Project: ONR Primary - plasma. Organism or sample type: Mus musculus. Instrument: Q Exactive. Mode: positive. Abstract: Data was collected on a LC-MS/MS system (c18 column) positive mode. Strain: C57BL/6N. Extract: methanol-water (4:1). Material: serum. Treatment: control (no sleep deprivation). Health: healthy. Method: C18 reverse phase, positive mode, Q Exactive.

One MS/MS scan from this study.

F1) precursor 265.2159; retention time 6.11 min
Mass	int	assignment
265.2159	100	C17H29O2+ precursor
247.2054	31	C17H27O+ (H2O lost)
207.1746	18	C14H23O+ (C3H6O lost)
149.0961	36	C10H13O+
123.0803	27	C8H11O+
121.1014	28	C9H13+
107.0857	24	C8H11+
105.0697	21	C8H9+
95.0855	47	C7H11+
93.0696	26	C7H9+
85.1012	22	C6H13+
81.0700	31	C6H9+
71.0494	26	C4H7O+
57.0703	28	C4H9+

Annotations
F1 (265.2159): Composition C17H29O2+; not identified further.
